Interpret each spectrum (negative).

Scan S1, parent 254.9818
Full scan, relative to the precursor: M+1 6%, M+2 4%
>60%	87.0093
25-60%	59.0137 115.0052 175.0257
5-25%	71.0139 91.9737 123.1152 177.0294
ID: Ion C6H7O9S-, likely [M-H]- of C6H8O9S; structure open. RT 297 s. Energy setting: 53.
Annotated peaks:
- 59.0137: C2H3O2- (C4H4O7S lost)
- 71.0139: C3H3O2- (C3H4O7S lost)
- 87.0093: C3H3O3- (C3H4O6S lost)
- 175.0257: C6H7O6- (SO3 lost)
Ranked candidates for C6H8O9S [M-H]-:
- ascorbic acid 2-sulfate, O=C1OC(C(O)CO)C(O)=C1OS(=O)(=O)O 0.43
- Ascorbic acid 3-sulfate, O=C1OC(C(O)CO)C(OS(=O)(=O)O)=C1O 0.20
- none of these 0.37

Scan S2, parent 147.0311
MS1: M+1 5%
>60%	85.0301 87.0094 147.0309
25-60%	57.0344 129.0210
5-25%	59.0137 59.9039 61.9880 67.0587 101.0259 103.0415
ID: The ion is C5H7O5-. RT 393 s. Energy setting: 53.
Annotated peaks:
- 57.0344: C3H5O- (C2H2O4 lost)
- 59.0137: C2H3O2- (C3H4O3 lost)
- 85.0301: C4H5O2- (CH2O3 lost)
- 87.0094: C3H3O3- (C2H4O2 lost)
- 147.0309: precursor

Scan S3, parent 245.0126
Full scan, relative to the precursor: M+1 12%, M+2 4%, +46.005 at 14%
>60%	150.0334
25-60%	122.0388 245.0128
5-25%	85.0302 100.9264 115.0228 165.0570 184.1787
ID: Ion C9H9O6S-, likely [M-H]- of C9H10O6S; structure open. RT 243 s. Energy setting: 53.
Annotated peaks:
- 85.0302: C4H5O2- (C5H4O4S lost)
- 115.0228: C5H7OS- (C4H2O5 lost)
- 150.0334: C8H6O3-•
- 165.0570: C9H9O3- (SO3 lost)
- 245.0128: precursor
Ranked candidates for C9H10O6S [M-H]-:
- COc1cc(C(C)=O)ccc1OS(=O)(=O)O (in silico) 0.13
- Paeonol sulfate, COc1ccc(C(C)=O)c(OS(=O)(=O)O)c1 0.05
- none of these 0.82

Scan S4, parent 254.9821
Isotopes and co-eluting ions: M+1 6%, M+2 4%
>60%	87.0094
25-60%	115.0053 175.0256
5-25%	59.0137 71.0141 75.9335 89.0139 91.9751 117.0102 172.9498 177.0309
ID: Ion C6H7O9S-, likely [M-H]- of C6H8O9S; structure open. RT 313 s. Energy setting: 53.
Annotated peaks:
- 59.0137: C2H3O2- (C4H4O7S lost)
- 71.0141: C3H3O2- (C3H4O7S lost)
- 87.0094: C3H3O3- (C3H4O6S lost)
- 175.0256: C6H7O6- (SO3 lost)
Ranked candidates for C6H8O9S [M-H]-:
- ascorbic acid 2-sulfate, O=C1OC(C(O)CO)C(O)=C1OS(=O)(=O)O 0.43
- Ascorbic acid 3-sulfate, O=C1OC(C(O)CO)C(OS(=O)(=O)O)=C1O 0.20
- none of these 0.37

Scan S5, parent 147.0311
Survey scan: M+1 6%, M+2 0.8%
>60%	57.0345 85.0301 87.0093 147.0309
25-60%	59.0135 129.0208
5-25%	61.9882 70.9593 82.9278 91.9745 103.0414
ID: The ion is C5H7O5-. RT 370 s. Energy setting: 53.
Annotated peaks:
- 57.0345: C3H5O- (C2H2O4 lost)
- 59.0135: C2H3O2- (C3H4O3 lost)
- 85.0301: C4H5O2- (CH2O3 lost)
- 87.0093: C3H3O3- (C2H4O2 lost)
- 103.0414: C4H7O3- (CO2 lost)
- 147.0309: precursor

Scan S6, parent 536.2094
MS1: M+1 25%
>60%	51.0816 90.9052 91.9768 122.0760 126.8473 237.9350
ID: Not annotated. RT 340 s. Energy setting: 53.

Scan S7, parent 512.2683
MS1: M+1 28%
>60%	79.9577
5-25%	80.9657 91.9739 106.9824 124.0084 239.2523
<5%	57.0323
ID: Ion C26H42NO7S-, likely [M-H]- of C26H43NO7S; structure open. Likely class: Steroids and steroid derivatives. RT 354 s. Energy setting: 53.
Annotated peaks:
- 80.9657: HO3S-
- 124.0084: C2H6NO3S-
Ranked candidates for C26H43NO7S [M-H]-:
- CC(C=CC(=O)NCCS(=O)(=O)O)C1CCC2C3C(O)C(O)C4CC(O)CCC4(C)C3CCC12C 0.09
- CC(CCC(=O)NCCS(=O)(=O)O)C1CCC2C3C(O)C=C4CC(O)CCC4(C)C3CC(O)C12C (in silico) 0.04
- none of these 0.87

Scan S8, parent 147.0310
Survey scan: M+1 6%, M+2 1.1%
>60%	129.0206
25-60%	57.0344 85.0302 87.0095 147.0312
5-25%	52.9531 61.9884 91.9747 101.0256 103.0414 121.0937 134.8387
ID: The ion is C5H7O5-. RT 300 s. Energy setting: 53.
Annotated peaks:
- 57.0344: C3H5O- (C2H2O4 lost)
- 85.0302: C4H5O2- (CH2O3 lost)
- 87.0095: C3H3O3- (C2H4O2 lost)
- 101.0256: C4H5O3- (CH2O2 lost)
- 103.0414: C4H7O3- (CO2 lost)
- 129.0206: C5H5O4- (H2O lost)
- 147.0312: precursor

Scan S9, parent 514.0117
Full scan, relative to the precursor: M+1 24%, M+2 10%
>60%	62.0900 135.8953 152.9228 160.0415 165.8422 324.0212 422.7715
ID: Unassigned. RT 180 s. Energy setting: 53.

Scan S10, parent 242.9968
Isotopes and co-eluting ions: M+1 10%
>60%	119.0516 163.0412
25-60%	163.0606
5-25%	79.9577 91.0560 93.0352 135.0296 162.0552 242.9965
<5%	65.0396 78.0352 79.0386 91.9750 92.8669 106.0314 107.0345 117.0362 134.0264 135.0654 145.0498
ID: Ion C9H7O6S-, likely [M-H]- of C9H8O6S; structure open. RT 214 s. Energy setting: 53.
Annotated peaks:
- 91.0560: C7H7- (C2O6S lost)
- 93.0352: C6H5O- (C3H2O5S lost)
- 119.0516: C8H7O- (CO5S lost)
- 163.0412: C9H7O3- (SO3 lost)
- 242.9965: precursor

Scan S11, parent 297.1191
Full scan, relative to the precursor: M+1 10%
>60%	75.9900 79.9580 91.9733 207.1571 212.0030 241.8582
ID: Unassigned. RT 267 s. Energy setting: 53.

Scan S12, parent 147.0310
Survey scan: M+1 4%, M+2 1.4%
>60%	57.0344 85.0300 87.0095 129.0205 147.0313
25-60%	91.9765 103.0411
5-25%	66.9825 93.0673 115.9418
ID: The ion is C5H7O5-. RT 347 s. Energy setting: 53.
Annotated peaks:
- 57.0344: C3H5O- (C2H2O4 lost)
- 85.0300: C4H5O2- (CH2O3 lost)
- 87.0095: C3H3O3- (C2H4O2 lost)
- 103.0411: C4H7O3- (CO2 lost)
- 129.0205: C5H5O4- (H2O lost)
- 147.0313: precursor

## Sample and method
Organism or sample type: Rattus norvegicus
Mass spectrometer: Thermo Q Exactive Orbitrap
Study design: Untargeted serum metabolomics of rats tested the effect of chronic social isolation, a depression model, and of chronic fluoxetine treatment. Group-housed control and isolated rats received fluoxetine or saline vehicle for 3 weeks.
Treatment: vehicle (saline)
Material: serum
Health: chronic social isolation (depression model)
Time: 3 weeks treatment
This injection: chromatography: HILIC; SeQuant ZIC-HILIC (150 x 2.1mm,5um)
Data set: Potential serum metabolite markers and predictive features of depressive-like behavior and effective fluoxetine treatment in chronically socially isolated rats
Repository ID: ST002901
